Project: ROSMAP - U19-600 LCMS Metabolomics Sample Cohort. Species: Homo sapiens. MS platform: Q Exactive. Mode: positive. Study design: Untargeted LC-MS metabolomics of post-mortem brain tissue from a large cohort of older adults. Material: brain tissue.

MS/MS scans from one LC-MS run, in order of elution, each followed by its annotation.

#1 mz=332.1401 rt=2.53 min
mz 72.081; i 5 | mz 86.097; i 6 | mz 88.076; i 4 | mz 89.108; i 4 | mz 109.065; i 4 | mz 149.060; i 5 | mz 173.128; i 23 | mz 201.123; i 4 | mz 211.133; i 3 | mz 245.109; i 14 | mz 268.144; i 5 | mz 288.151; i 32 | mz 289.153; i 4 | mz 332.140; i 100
Ion C17H19FN3O3+, likely [M+H]+ of C17H18FN3O3; structure open.
Peaks:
- 332.140 C17H19FN3O3+ (precursor)
- 288.151 C16H19FN3O+ loss of CO2
- 268.144 C16H18N3O+ loss of CHFO2
- 149.060 C9H9O2+ loss of C8H10FN3O
- 109.065 C7H9O+
- 89.108 C4H13N2+
- 88.076 C4H10NO+
- 86.097 C5H12N+
- 72.081 C4H10N+

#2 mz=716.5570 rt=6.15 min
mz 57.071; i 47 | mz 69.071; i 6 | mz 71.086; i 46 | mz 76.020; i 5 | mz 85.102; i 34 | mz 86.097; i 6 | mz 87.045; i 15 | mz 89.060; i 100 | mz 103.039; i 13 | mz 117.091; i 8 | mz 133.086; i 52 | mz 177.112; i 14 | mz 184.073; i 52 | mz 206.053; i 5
[M+H]+ of PC O-32:2, C40H78NO7P (rule-based lipid annotation).
Peaks:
- 184.073 C5H15NO4P+
- 117.091 C6H13O2+
- 103.039 C4H7O3+
- 87.045 C4H7O2+
- 86.097 C5H12N+
- 85.102 C6H13+
- 71.086 C5H11+
- 69.071 C5H9+
- 57.071 C4H9+

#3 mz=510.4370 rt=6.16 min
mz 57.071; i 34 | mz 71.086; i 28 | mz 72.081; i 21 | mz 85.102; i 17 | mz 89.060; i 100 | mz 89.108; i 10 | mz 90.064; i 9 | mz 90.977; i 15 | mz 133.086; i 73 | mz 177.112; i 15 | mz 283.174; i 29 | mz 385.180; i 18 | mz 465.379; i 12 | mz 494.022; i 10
The ion is C27H60NO7+. Class: Organooxygen compounds.
Peaks:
- 465.379 C25H53O7+ loss of C2H7N
- 85.102 C6H13+
- 71.086 C5H11+
- 57.071 C4H9+

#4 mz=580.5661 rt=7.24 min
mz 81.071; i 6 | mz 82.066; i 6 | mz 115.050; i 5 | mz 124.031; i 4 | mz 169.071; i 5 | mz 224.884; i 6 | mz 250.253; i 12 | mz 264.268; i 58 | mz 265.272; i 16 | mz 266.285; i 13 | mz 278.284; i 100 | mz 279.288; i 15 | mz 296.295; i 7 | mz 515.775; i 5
Ion C37H74NO3+, likely [M+H]+ of C37H73NO3; structure open. Class: Sphingolipids.
Peaks:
- 296.295 C19H38NO+
- 278.284 C19H36N+
- 266.285 C18H36N+
- 264.268 C18H34N+
- 82.066 C5H8N+
- 81.071 C6H9+

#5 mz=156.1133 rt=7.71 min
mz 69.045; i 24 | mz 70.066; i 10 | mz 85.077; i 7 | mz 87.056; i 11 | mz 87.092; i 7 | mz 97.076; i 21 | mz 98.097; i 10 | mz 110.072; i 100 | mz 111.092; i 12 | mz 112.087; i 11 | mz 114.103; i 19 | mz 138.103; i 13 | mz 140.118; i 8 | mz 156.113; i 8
The ion is C7H14N3O+.
Peaks:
- 156.113 C7H14N3O+ (precursor)
- 138.103 C7H12N3+ loss of H2O
- 114.103 C5H12N3+ loss of C2H2O
- 112.087 C5H10N3+ loss of C2H4O
- 111.092 C6H11N2+ loss of CH3NO
- 110.072 C5H8N3+ loss of C2H6O
- 98.097 C6H12N+ loss of CH2N2O
- 97.076 C5H9N2+ loss of C2H5NO
- 87.092 C4H11N2+ loss of C3H3NO
- 87.056 C3H7N2O+ loss of C4H7N
- 85.077 C4H9N2+ loss of C3H5NO
- 70.066 C4H8N+ loss of C3H6N2O
- 69.045 C3H5N2+ loss of C4H9NO
